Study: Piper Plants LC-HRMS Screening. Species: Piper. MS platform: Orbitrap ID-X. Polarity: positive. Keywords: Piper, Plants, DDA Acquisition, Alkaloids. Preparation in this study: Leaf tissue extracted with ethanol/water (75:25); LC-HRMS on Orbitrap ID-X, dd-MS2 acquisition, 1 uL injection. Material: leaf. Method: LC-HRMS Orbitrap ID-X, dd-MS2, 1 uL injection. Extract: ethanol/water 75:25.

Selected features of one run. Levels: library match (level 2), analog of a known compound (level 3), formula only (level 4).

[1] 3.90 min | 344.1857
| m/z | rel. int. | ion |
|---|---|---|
| 89.060 | 15 |  |
| 119.049 | 7 | C8H7O+ |
| 137.060 | 100 | C8H9O2+ |
| 143.049 | 41 | C10H7O+ |
| 145.066 | 7 |  |
| 151.076 | 29 | C9H11O2+ (loss of C11H15NO2) |
| 175.076 | 84 | C11H11O2+ (loss of C9H15NO2) |
| 193.110 | 9 |  |
| 267.101 | 6 | C17H15O3+ (loss of C3H11NO) |
| 299.127 | 9 | C18H19O4+ (loss of C2H7N) |
| 344.188 | 14 | C20H26NO4+ (precursor) |
What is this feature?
The ion is C20H26NO4+. Likely class: Isoquinolines and derivatives. (p = 1.00)

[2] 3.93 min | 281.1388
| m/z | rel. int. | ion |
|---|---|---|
| 69.034 | 28 | C4H5O+ |
| 119.086 | 39 | C9H11+ (loss of C6H10O5) |
| 131.086 | 33 | C10H11+ (loss of C5H10O5) |
| 137.060 | 51 | C8H9O2+ (loss of C7H12O3) |
| 143.086 | 51 | C11H11+ (loss of C4H10O5) |
| 145.101 | 30 | C11H13+ (loss of C4H8O5) |
| 156.093 | 38 | C12H12+• |
| 157.101 | 67 | C12H13+ (loss of C3H8O5) |
| 161.096 | 34 | C11H13O+ (loss of C4H8O4) |
| 171.117 | 100 | C13H15+ (loss of C2H6O5) |
| 175.112 | 82 | C12H15O+ (loss of C3H6O4) |
| 199.112 | 63 | C14H15O+ (loss of CH6O4) |
| 203.107 | 51 | C13H15O2+ (loss of C2H6O3) |
| 217.123 | 31 | C14H17O2+ (loss of CH2O2 + H2O) |
Which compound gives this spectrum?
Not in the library, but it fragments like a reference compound (CC1C(=O)OC2C3=C(CO)C(=O)C=CC3(C)CCC12) offset by +18.0106 = +H2O. Ion formula C15H21O5+. Treat the relationship as a lead only.

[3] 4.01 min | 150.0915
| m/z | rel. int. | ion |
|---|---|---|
| 55.934 | 18 |  |
| 67.935 | 33 |  |
| 72.937 | 16 |  |
| 79.054 | 16 | C6H7+ (loss of C3H5NO) |
| 91.054 | 100 | C7H7+ (loss of C2H5NO) |
| 103.054 | 21 | C8H7+ (loss of CH5NO) |
| 105.070 | 15 | C8H9+ (loss of CH3NO) |
| 108.057 | 26 | C7H8O+• |
| 118.041 | 17 | C8H6O+• |
| 118.065 | 78 | C8H8N+ (loss of CH4O) |
| 119.073 | 31 | C8H9N+• |
| 121.065 | 72 | C8H9O+ (loss of CH3N) |
| 133.065 | 13 | C9H9O+ (loss of NH3) |
| 135.068 | 18 | C8H9NO+• |
Which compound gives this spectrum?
The ion is C9H12NO+. (p = 1.00)

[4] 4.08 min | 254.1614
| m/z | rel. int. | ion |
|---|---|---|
| 70.065 | 19 | C4H8N+ (loss of C7H12N4O2) |
| 98.060 | 15 | C5H8NO+ (loss of C6H12N4O) |
| 125.071 | 22 | C6H9N2O+ (loss of C5H11N3O) |
| 167.118 | 27 | C9H15N2O+ (loss of C2H5N3O) |
| 194.129 | 7 | C10H16N3O+ (loss of CH4N2O) |
| 195.113 | 100 | C10H15N2O2+ (loss of CH5N3) |
Best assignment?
Likely formula C11H19N5O2 ([M+H]+, ion C11H20N5O2+). Likely class: Carboxylic acids and derivatives. (p = 0.96).
Structure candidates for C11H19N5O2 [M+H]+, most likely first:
- 0.35 Verpacamide A, NC(N)=NCCCC1NC(=O)C2CCCN2C1=O
- 0.65 other

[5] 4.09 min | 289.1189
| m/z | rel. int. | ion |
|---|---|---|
| 78.034 | 7 | C5H4N+ |
| 106.029 | 100 | C6H4NO+ (loss of C9H13NO3) |
| 121.065 | 87 | C8H9O+ (loss of C7H8N2O3) |
| 122.024 | 63 | C6H4NO2+ (loss of C9H13NO2) |
| 133.040 | 6 | C7H5N2O+ (loss of C8H12O3) |
| 148.076 | 31 | C9H10NO+ (loss of C6H7NO3) |
| 150.068 | 59 | C9H10O2+• |
| 254.105 | 28 | C15H14N2O2+• |
Annotation?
Best ion formula, uncertain: C15H17N2O4+. (p = 0.61)

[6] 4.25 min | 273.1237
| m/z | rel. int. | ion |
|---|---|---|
| 78.034 | 11 | C5H4N+ (loss of C10H13NO3) |
| 79.042 | 6 |  |
| 106.029 | 100 | C6H4NO+ (loss of C9H13NO2) |
| 108.044 | 15 | C6H6NO+ (loss of C9H11NO2) |
| 121.065 | 62 | C8H9O+ (loss of C7H8N2O2) |
| 134.048 | 12 | C7H6N2O+• |
| 149.084 | 5 |  |
| 226.087 | 7 | C14H12NO2+ (loss of CH5NO) |
| 228.102 | 4 | C14H14NO2+ (loss of CH3NO) |
| 255.113 | 14 | C15H15N2O2+ (loss of H2O) |
Annotation?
The ion is C15H17N2O3+. Likely class: Pyridines and derivatives. (p = 1.00)

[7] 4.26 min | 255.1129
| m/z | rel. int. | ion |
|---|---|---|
| 78.034 | 19 | C5H4N+ (loss of C10H11NO2) |
| 96.044 | 16 | C5H6NO+ (loss of C10H9NO) |
| 106.029 | 100 | C6H4NO+ (loss of C9H11NO) |
| 121.065 | 25 | C8H9O+ (loss of C7H6N2O) |
What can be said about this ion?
The ion is C15H15N2O2+. (p = 0.97)

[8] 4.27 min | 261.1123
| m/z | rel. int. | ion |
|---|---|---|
| 91.054 | 22 | C7H7+ (loss of C8H10O4) |
| 105.070 | 30 | C8H9+ (loss of C7H8O4) |
| 117.070 | 24 | C9H9+ (loss of C6H8O4) |
| 119.085 | 36 | C9H11+ (loss of C6H6O4) |
| 130.077 | 17 | C10H10+• |
| 131.085 | 48 | C10H11+ (loss of C5H6O4) |
| 145.101 | 51 | C11H13+ (loss of C4H4O4) |
| 155.085 | 22 | C12H11+ (loss of C3H6O4) |
| 158.072 | 16 | C11H10O+• |
| 159.080 | 18 | C11H11O+ (loss of C4H6O3) |
| 173.096 | 100 | C12H13O+ (loss of C3H4O3) |
| 175.075 | 49 |  |
| 201.091 | 25 | C13H13O2+ (loss of C2H4O2) |
| 215.107 | 15 | C14H15O2+ (loss of CH2O2) |
Which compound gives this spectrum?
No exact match. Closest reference: 5a,9-dimethyl-3-methylidene-3a,4,6,7,8,9b-hexahydrobenzo[g][1]benzofuran-2,5-dione, C=C1C(=O)OC2C3=C(C)CCCC3(C)C(=O)CC12 ([M+H]+ 247.1329), shifted by +13.9793 (+O -H2). Formula C15H16O4, [M+H]+. The scaffold is a hypothesis.

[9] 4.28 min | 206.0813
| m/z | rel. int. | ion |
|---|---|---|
| 115.054 | 5 | C9H7+ (loss of C2H5NO3) |
| 118.065 | 100 | C8H8N+ (*c1c[nH]c2ccccc12) |
| 130.065 | 57 | C9H8N+ indolylmethyl (quinolinium) |
| 131.073 | 7 |  |
| 132.081 | 23 | C9H10N+ (*Cc1c[nH]c2ccccc12) |
| 142.065 | 7 | C10H8N+ (loss of CH2O2 + H2O) |
| 143.073 | 5 |  |
| 144.081 | 11 | C10H10N+ (loss of CH2O3) |
| 146.060 | 23 | C9H8NO+ (loss of C2H4O2) |
| 160.076 | 7 | C10H10NO+ (loss of CH2O2) |
| 170.060 | 17 | C11H8NO+ (loss of 2 H2O) |
Which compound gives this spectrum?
Level 2: Indolelactic acid | C11H11NO3 | [M+H]+ | c12ccccc1[nH]cc2CC(O)C(=O)O Stereochemistry is not determined. Compound class: Indoles and derivatives.

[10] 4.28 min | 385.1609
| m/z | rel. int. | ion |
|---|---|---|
| 85.028 | 13 | C4H5O2+ |
| 118.065 | 34 | C8H8N+ |
| 130.065 | 29 |  |
| 144.080 | 5 |  |
| 146.060 | 25 | C9H8NO+ |
| 160.075 | 89 | C10H10NO+ |
| 170.060 | 9 |  |
| 188.070 | 80 | C11H10NO2+ (loss of C6H15NO6) |
| 206.081 | 100 | C11H12NO3+ (loss of C6H13NO5) |
Annotation?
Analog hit: Cnidioside A | O=C(O)CCc1cc2ccoc2cc1OC1OC(CO)C(O)C(O)C1O | [M+NH4]+ | delta -0.9840 | +HN -O. Likely C17H21NO8, observed as [M+NH4]+. The formula is firmer than the structure.

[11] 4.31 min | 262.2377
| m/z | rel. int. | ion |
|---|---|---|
| 55.054 | 50 | C4H7+ |
| 57.033 | 18 | C3H5O+ |
| 58.065 | 18 | C3H8N+ |
| 67.054 | 60 | C5H7+ (loss of C9H25NO3) |
| 69.070 | 41 | C5H9+ (loss of C9H23NO3) |
| 70.065 | 43 | C4H8N+ (loss of C10H24O3) |
| 79.054 | 21 | C6H7+ (loss of C8H25NO3) |
| 81.070 | 78 | C6H9+ (loss of C8H23NO3) |
| 93.070 | 42 | C7H9+ (loss of C7H23NO3) |
| 95.085 | 98 | C7H11+ (loss of C7H21NO3) |
| 107.085 | 24 | C8H11+ (loss of C6H21NO3) |
| 109.101 | 36 | C8H13+ (loss of C6H19NO3) |
| 208.206 | 20 | C14H26N+ (loss of 3 H2O) |
| 226.217 | 100 | C14H28NO+ (loss of 2 H2O) |
What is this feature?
The ion is C14H32NO3+. (p = 1.00)

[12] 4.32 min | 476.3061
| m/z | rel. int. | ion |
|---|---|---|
| 87.044 | 11 | C4H7O2+ |
| 89.060 | 100 | C4H9O2+ (*CCOCCO) |
| 133.087 | 39 | C6H13O3+ (*CCOCCOCCO) |
| 145.070 | 5 |  |
| 363.848 | 5 |  |
Identity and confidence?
[M+NH4]+ of C20H42O11: decaethylene glycol, OCCOCCOCCOCCOCCOCCOCCOCCOCCOCCO. Likely class: Organooxygen compounds. (p = 0.90).
Structure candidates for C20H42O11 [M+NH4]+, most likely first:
- 0.90 decaethylene glycol, OCCOCCOCCOCCOCCOCCOCCOCCOCCOCCO
- 0.04 COC(COCCOCCOCCOCCOCCOCCOCCOCCO)OC
- 0.06 other

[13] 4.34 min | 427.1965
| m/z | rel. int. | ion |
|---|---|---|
| 69.033 | 19 | C4H5O+ |
| 85.028 | 54 | C4H5O2+ |
| 107.049 | 17 | C7H7O+ |
| 131.085 | 20 | C10H11+ |
| 157.101 | 17 | C12H13+ |
| 159.080 | 17 | C11H11O+ |
| 159.117 | 17 | C12H15+ |
| 173.133 | 29 | C13H17+ |
| 183.117 | 57 | C14H15+ |
| 187.112 | 25 | C13H15O+ |
| 201.127 | 58 | C14H17O+ |
| 211.112 | 30 | C15H15O+ |
| 229.123 | 100 | C15H17O2+ (loss of C6H14O7) |
| 247.133 | 52 | C15H19O3+ (loss of C6H12O6) |
What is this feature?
Likely formula C21H30O9 ([M+H]+, ion C21H31O9+). Likely class: Prenol lipids. (p = 0.95)

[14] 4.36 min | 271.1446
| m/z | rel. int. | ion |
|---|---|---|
| 93.057 | 100 | C6H7N+• |
| 94.065 | 18 | C6H8N+ (loss of C10H11NO2) |
| 106.029 | 6 | C6H4NO+ (loss of C10H15NO) |
| 107.073 | 4 |  |
| 121.052 | 8 |  |
| 122.060 | 55 | C7H8NO+ (loss of C9H11NO) |
| 125.047 | 22 | C6H7NO2+• |
| 135.080 | 12 | C9H11O+ (loss of C7H8N2O) |
| 137.071 | 21 | C7H9N2O+ (loss of C9H10O) |
| 150.079 | 11 | C8H10N2O+• |
| 271.145 | 33 | C16H19N2O2+ (precursor) |
Which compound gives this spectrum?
Likely formula C16H19N2O2 ([M]+, ion C16H19N2O2+). Likely class: Pyridines and derivatives. (p = 0.90).
Structure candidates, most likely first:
- 0.20 COc1ccc(CCNC(=O)c2ccc[n+](C)c2)cc1 as [M]+ (in silico)
- 0.04 N-[2-(4-methoxyphenyl)ethyl]-6-methylpyridine-3-carboxamide, COc1ccc(CCNC(=O)c2ccc(C)nc2)cc1 as [M+H]+
- 0.76 other

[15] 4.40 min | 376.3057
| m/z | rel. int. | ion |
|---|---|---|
| 67.054 | 58 | C5H7+ |
| 71.049 | 81 | C4H7O+ |
| 79.054 | 45 | C6H7+ |
| 81.069 | 89 | C6H9+ |
| 83.085 | 31 | C6H11+ |
| 93.070 | 61 | C7H9+ |
| 95.085 | 79 | C7H11+ |
| 107.085 | 42 | C8H11+ |
| 109.101 | 40 | C8H13+ |
| 121.101 | 37 | C9H13+ |
| 125.096 | 32 | C8H13O+ |
| 196.169 | 46 | C12H22NO+ (loss of C8H20O4) |
| 214.180 | 75 | C12H24NO2+ (loss of C8H18O3) |
| 322.274 | 100 | C20H36NO2+ (loss of 3 H2O) |
Best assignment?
The ion is C20H42NO5+. (p = 0.97)

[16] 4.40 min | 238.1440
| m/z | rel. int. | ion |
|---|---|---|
| 91.054 | 27 | C7H7+ (loss of C6H13NO3) |
| 94.065 | 8 | C6H8N+ (loss of C7H12O3) |
| 95.049 | 6 | C6H7O+ (loss of C7H13NO2) |
| 119.049 | 20 | C8H7O+ (loss of C5H13NO2) |
| 120.044 | 10 | C7H6NO+ (loss of C6H14O2) |
| 146.060 | 14 |  |
| 151.075 | 100 | C9H11O2+ (loss of C4H9NO) |
| 174.055 | 4 |  |
Best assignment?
The ion is C13H20NO3+. Likely class: Phenols. (p = 1.00)

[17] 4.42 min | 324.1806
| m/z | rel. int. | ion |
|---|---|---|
| 94.065 | 55 | C6H8N+ |
| 99.007 | 14 | C4H3O3+ |
| 104.049 | 12 | C7H6N+ |
| 120.044 | 28 | C7H6NO+ |
| 130.065 | 7 | C9H8N+ (loss of C8H18O5) |
| 132.044 | 19 | C8H6NO+ (loss of C9H20O4) |
| 146.060 | 100 | C9H8NO+ (loss of C8H18O4) |
| 150.055 | 19 | C8H8NO2+ (loss of C9H18O3) |
| 156.044 | 10 | C10H6NO+ (loss of C7H20O4) |
| 164.070 | 5 | C9H10NO2+ (loss of C8H16O3) |
| 173.096 | 5 | C12H13O+ (loss of C5H13NO4) |
| 174.055 | 69 | C10H8NO2+ (loss of C7H18O3) |
| 192.066 | 6 | C10H10NO3+ (loss of C7H16O2) |
| 202.050 | 8 |  |
Annotation?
Likely formula C17H25NO5 ([M+H]+, ion C17H26NO5+). (p = 0.92)

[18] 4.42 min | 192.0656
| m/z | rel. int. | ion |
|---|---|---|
| 55.934 | 14 |  |
| 65.039 | 7 | C5H5+ (loss of C5H5NO3) |
| 71.013 | 6 | C3H3O2+ (loss of C7H7NO) |
| 72.937 | 11 |  |
| 90.948 | 8 |  |
| 94.065 | 37 | C6H8N+ (loss of C4H2O3) |
| 99.008 | 19 | C4H3O3+ (loss of C6H7N) |
| 104.049 | 29 | C7H6N+ (loss of C3H4O3) |
| 105.069 | 9 | C8H9+ (loss of C2HNO3) |
| 117.966 | 12 |  |
| 118.065 | 19 | C8H8N+ (loss of C2H2O3) |
| 120.044 | 23 | C7H6NO+ (loss of C3H4O2) |
| 132.045 | 37 | C8H6NO+ (loss of C2H4O2) |
| 146.060 | 100 | C9H8NO+ (loss of CH2O2) |
What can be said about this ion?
The ion is C10H10NO3+. (p = 1.00).
Structure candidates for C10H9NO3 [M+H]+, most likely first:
- 0.11 Kynurenine Yellow, O=C1CC(C(=O)O)Nc2ccccc21
- 0.89 other

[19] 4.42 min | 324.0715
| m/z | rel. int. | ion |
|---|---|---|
| 94.065 | 60 | C6H8N+ |
| 99.007 | 14 | C4H3O3+ |
| 104.049 | 13 | C7H6N+ |
| 120.044 | 27 | C7H6NO+ |
| 130.065 | 8 | C9H8N+ (loss of C5H6O8) |
| 132.044 | 16 | C8H6NO+ (loss of C6H8O7) |
| 146.060 | 100 | C9H8NO+ (loss of C5H6O7) |
| 150.055 | 19 | C8H8NO2+ (loss of C6H6O6) |
| 156.044 | 8 | C10H6NO+ (loss of C4H8O7) |
| 164.070 | 5 | C9H10NO2+ (loss of C5H4O6) |
| 174.055 | 76 | C10H8NO2+ (loss of C4H6O6) |
| 192.066 | 5 | C10H10NO3+ (loss of C4H4O5) |
| 202.050 | 8 | C11H8NO3+ (loss of C3H6O5) |
Identity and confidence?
Best ion formula, uncertain: C14H14NO8+. (p = 0.84)

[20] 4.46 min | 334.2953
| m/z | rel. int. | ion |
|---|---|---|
| 67.054 | 56 | C5H7+ |
| 70.065 | 30 | C4H8N+ |
| 71.049 | 19 | C4H7O+ |
| 79.054 | 26 | C6H7+ |
| 81.070 | 100 | C6H9+ |
| 85.065 | 15 | C5H9O+ |
| 93.070 | 40 | C7H9+ |
| 95.085 | 81 | C7H11+ |
| 107.085 | 35 | C8H11+ |
| 109.101 | 38 | C8H13+ |
| 121.101 | 37 | C9H13+ |
| 135.117 | 31 | C10H15+ (loss of C8H25NO4) |
| 149.133 | 24 | C11H17+ (loss of C7H23NO4) |
| 280.264 | 72 | C18H34NO+ (loss of 3 H2O) |
Identity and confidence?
Likely formula C18H39NO4 ([M+H]+, ion C18H40NO4+). (p = 0.99)

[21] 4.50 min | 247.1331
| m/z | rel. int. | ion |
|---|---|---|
| 79.054 | 23 | C6H7+ (loss of C9H12O3) |
| 91.054 | 19 | C7H7+ (loss of C8H12O3) |
| 93.070 | 17 | C7H9+ (loss of C8H10O3) |
| 95.085 | 19 | C7H11+ (loss of C8H8O3) |
| 105.070 | 22 | C8H9+ (loss of C7H10O3) |
| 107.049 | 100 | C7H7O+ (loss of C8H12O2) |
| 117.070 | 22 | C9H9+ (loss of C6H10O3) |
| 119.085 | 17 | C9H11+ (loss of C6H8O3) |
| 131.086 | 35 | C10H11+ (loss of C5H8O3) |
| 143.086 | 25 | C11H11+ (loss of C4H8O3) |
| 145.101 | 27 | C11H13+ (loss of C4H6O3) |
| 155.086 | 22 | C12H11+ (loss of C3H8O3) |
| 168.094 | 26 | C13H12+• |
| 183.117 | 30 | C14H15+ (loss of CH2O2 + H2O) |
Identity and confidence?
The ion is C15H19O3+. May be an in-source fragment. (p = 0.95)

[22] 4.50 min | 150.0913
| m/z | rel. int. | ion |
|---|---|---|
| 79.054 | 15 | C6H7+ (loss of C3H5NO) |
| 91.054 | 100 | C7H7+ (loss of C2H5NO) |
| 93.070 | 16 | C7H9+ (loss of C2H3NO) |
| 95.049 | 16 | C6H7O+ (loss of C3H5N) |
| 103.054 | 22 | C8H7+ (loss of CH5NO) |
| 108.057 | 27 | C7H8O+• |
| 117.057 | 12 | C8H7N+• |
| 118.041 | 18 | C8H6O+• |
| 118.065 | 83 | C8H8N+ (loss of CH4O) |
| 119.073 | 34 | C8H9N+• |
| 121.065 | 76 | C8H9O+ (loss of CH3N) |
| 123.080 | 11 | C8H11O+ (loss of HCN) |
| 133.065 | 12 | C9H9O+ (loss of NH3) |
| 135.068 | 23 | C8H9NO+• |
What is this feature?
The ion is C9H12NO+. (p = 1.00)

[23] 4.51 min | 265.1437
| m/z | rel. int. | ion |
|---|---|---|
| 105.070 | 38 | C8H9+ (loss of C7H12O4) |
| 107.049 | 100 | C7H7O+ (loss of C8H14O3) |
| 119.085 | 68 | C9H11+ (loss of C6H10O4) |
| 131.085 | 65 | C10H11+ (loss of C5H10O4) |
| 143.086 | 33 | C11H11+ (loss of C4H10O4) |
| 145.101 | 38 | C11H13+ (loss of C4H8O4) |
| 155.086 | 33 | C12H11+ (loss of C3H10O4) |
| 157.101 | 43 | C12H13+ (loss of C3H8O4) |
| 159.080 | 76 | C11H11O+ (loss of C4H10O3) |
| 159.117 | 70 | C12H15+ (loss of C3H6O4) |
| 168.093 | 34 | C13H12+• |
| 175.076 | 41 | C11H11O2+ (loss of C4H10O2) |
| 183.117 | 91 | C14H15+ (loss of CH6O4) |
| 187.112 | 66 | C13H15O+ (loss of C2H6O3) |
What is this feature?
The ion is C15H21O4+. Likely class: Prenol lipids. (p = 1.00)

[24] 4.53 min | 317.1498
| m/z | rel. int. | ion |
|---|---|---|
| 70.065 | 54 | C4H8N+ |
| 106.029 | 4 | C6H4NO+ |
| 109.101 | 8 | C8H13+ |
| 118.065 | 7 | C8H8N+ (loss of C9H13NO4) |
| 130.086 | 100 | C6H12NO2+ (loss of C11H9NO2) |
| 144.081 | 9 | C10H10N+ (loss of C7H11NO4) |
| 146.060 | 49 | C9H8NO+ (loss of C8H13NO3) |
| 188.071 | 30 | C11H10NO2+ (loss of C6H11NO2) |
Which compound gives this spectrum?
Likely formula C17H20N2O4 ([M+H]+, ion C17H21N2O4+). (p = 0.95)

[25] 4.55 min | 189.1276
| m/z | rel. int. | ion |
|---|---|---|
| 91.054 | 16 | C7H7+ (loss of C6H10O) |
| 105.070 | 34 | C8H9+ (loss of C5H8O) |
| 117.070 | 12 | C9H9+ (loss of C4H8O) |
| 119.085 | 37 | C9H11+ (loss of C4H6O) |
| 120.965 | 11 |  |
| 130.078 | 11 | C10H10+• |
| 131.086 | 10 | C10H11+ (loss of C3H6O) |
| 133.101 | 10 | C10H13+ (loss of C3H4O) |
| 141.070 | 21 | C11H9+ (loss of C2H8O) |
| 143.085 | 11 | C11H11+ (loss of C2H6O) |
| 145.101 | 22 | C11H13+ (loss of C2H4O) |
| 156.093 | 100 | C12H12+• |
| 159.116 | 13 | C12H15+ (loss of CH2O) |
| 171.117 | 33 | C13H15+ (loss of H2O) |
What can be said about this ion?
The ion is C13H17O+. (p = 1.00)

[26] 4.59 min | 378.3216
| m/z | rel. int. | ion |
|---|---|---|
| 67.054 | 43 | C5H7+ |
| 71.049 | 31 | C4H7O+ |
| 79.054 | 21 | C6H7+ |
| 81.070 | 67 | C6H9+ |
| 93.070 | 40 | C7H9+ |
| 95.085 | 78 | C7H11+ |
| 107.085 | 30 | C8H11+ |
| 109.101 | 37 | C8H13+ |
| 121.101 | 37 | C9H13+ |
| 133.101 | 19 | C10H13+ |
| 135.117 | 23 | C10H15+ |
| 306.279 | 48 | C20H36NO+ (loss of H8O4) |
| 324.289 | 100 | C20H38NO2+ (loss of 3 H2O) |
| 342.300 | 20 | C20H40NO3+ (loss of 2 H2O) |
Annotation?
Best ion formula, uncertain: C20H44NO5+. (p = 0.88)

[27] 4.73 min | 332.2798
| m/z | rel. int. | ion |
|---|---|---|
| 67.054 | 99 | C5H7+ |
| 69.070 | 25 | C5H9+ |
| 70.065 | 31 |  |
| 71.049 | 25 | C4H7O+ |
| 79.054 | 37 | C6H7+ |
| 81.070 | 100 | C6H9+ |
| 91.054 | 23 | C7H7+ |
| 93.070 | 53 | C7H9+ |
| 95.085 | 95 | C7H11+ |
| 107.085 | 37 | C8H11+ |
| 109.101 | 56 | C8H13+ |
| 121.101 | 32 | C9H13+ |
| 133.101 | 26 |  |
| 296.259 | 26 | C18H34NO2+ (loss of 2 H2O) |
What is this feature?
Level 3: related to FA 18:1;O2, with +H3N (+17.0265 Da). Ion formula C18H38NO4+. Probably ammonia added, most simply the ammonium adduct of the same compound; the site is not known. Treat the relationship as a lead only.

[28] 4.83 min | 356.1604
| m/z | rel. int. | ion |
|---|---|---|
| 61.043 | 4 |  |
| 73.028 | 10 | C3H5O2+ |
| 89.060 | 11 |  |
| 106.029 | 100 | C6H4NO+ |
| 121.065 | 21 | C8H9O+ |
| 127.075 | 25 | C7H11O2+ |
| 135.044 | 9 | C8H7O2+ |
| 147.055 | 8 | C8H7N2O+ |
| 151.076 | 8 | C9H11O2+ |
| 160.076 | 12 | C10H10NO+ (loss of C9H12N2O3) |
| 180.161 | 5 |  |
| 252.102 | 9 | C16H14NO2+ (loss of C3H8N2O2) |
| 255.113 | 78 | C15H15N2O2+ (loss of C4H7NO2) |
Best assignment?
Level 4: C19H21N3O4 | [M+H]+.

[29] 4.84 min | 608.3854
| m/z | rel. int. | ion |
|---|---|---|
| 87.044 | 16 | C4H7O2+ |
| 89.060 | 100 | C4H9O2+ (*CCOCCO) |
| 133.086 | 47 | C6H13O3+ (*CCOCCOCCO) |
| 199.004 | 5 |  |
Best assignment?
[M+NH4]+ of C26H54O14: HO-PEG13-OH, OCCOCCOCCOCCOCCOCCOCCOCCOCCOCCOCCOCCOCCO. Likely class: Organooxygen compounds. (p = 0.96).
Structure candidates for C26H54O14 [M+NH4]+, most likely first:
- 0.96 HO-PEG13-OH, OCCOCCOCCOCCOCCOCCOCCOCCOCCOCCOCCOCCOCCO
- 0.04 other

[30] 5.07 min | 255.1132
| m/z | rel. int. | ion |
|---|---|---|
| 78.034 | 19 | C5H4N+ (loss of C10H11NO2) |
| 79.042 | 4 |  |
| 80.050 | 5 | C5H6N+ (loss of C10H9NO2) |
| 96.045 | 18 | C5H6NO+ (loss of C10H9NO) |
| 106.029 | 100 | C6H4NO+ (loss of C9H11NO) |
| 108.045 | 14 | C6H6NO+ (loss of C9H9NO) |
| 120.045 | 10 | C7H6NO+ (loss of C8H9NO) |
| 121.066 | 23 | C8H9O+ (loss of C7H6N2O) |
| 148.040 | 34 |  |
Which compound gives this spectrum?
The ion is C15H15N2O2+. (p = 0.97)

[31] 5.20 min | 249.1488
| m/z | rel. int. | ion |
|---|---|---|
| 81.070 | 41 | C6H9+ (loss of C9H12O3) |
| 91.054 | 52 | C7H7+ (loss of C8H14O3) |
| 93.070 | 30 | C7H9+ (loss of C8H12O3) |
| 105.070 | 100 | C8H9+ (loss of C7H12O3) |
| 107.085 | 54 | C8H11+ (loss of C7H10O3) |
| 119.085 | 87 | C9H11+ (loss of C6H10O3) |
| 129.070 | 31 | C10H9+ (loss of C5H12O3) |
| 131.086 | 44 | C10H11+ (loss of C5H10O3) |
| 133.101 | 55 | C10H13+ (loss of C5H8O3) |
| 143.086 | 75 | C11H11+ (loss of C4H10O3) |
| 145.101 | 52 | C11H13+ (loss of C4H8O3) |
| 157.101 | 89 | C12H13+ (loss of C3H8O3) |
| 170.109 | 32 | C13H14+• |
| 185.133 | 43 | C14H17+ (loss of CH2O2 + H2O) |
Annotation?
The ion is C15H21O3+. Likely class: Prenol lipids. (p = 1.00)

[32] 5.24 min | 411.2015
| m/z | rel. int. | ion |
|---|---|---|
| 69.033 | 31 | C4H5O+ |
| 81.070 | 23 | C6H9+ |
| 85.028 | 67 | C4H5O2+ |
| 105.070 | 32 | C8H9+ |
| 107.085 | 30 | C8H11+ |
| 119.085 | 41 | C9H11+ |
| 143.086 | 31 | C11H11+ |
| 145.101 | 35 | C11H13+ |
| 157.101 | 62 | C12H13+ |
| 175.076 | 46 | C11H11O2+ |
| 185.133 | 100 | C14H17+ |
| 203.144 | 26 | C14H19O+ |
| 213.128 | 81 | C15H17O+ (loss of C6H14O7) |
| 231.138 | 75 | C15H19O2+ (loss of C6H12O6) |
What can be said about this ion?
Likely formula C21H30O8 ([M+H]+, ion C21H31O8+). Likely class: Prenol lipids. (p = 0.92)

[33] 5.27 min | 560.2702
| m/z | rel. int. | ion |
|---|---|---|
| 85.028 | 11 | C4H5O2+ |
| 97.028 | 6 | C5H5O2+ |
| 107.085 | 6 | C8H11+ |
| 145.101 | 6 | C11H13+ |
| 157.101 | 7 | C12H13+ |
| 161.060 | 5 | C10H9O2+ |
| 163.075 | 5 | C10H11O2+ |
| 175.075 | 11 | C11H11O2+ |
| 175.148 | 5 | C13H19+ |
| 185.132 | 25 | C14H17+ |
| 203.143 | 9 | C14H19O+ |
| 213.128 | 32 | C15H17O+ |
| 231.138 | 100 | C15H19O2+ |
| 249.149 | 71 | C15H21O3+ |
What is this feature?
Likely formula C26H38O12 ([M+NH4]+, ion C26H42NO12+). Likely class: Prenol lipids. (p = 0.99)
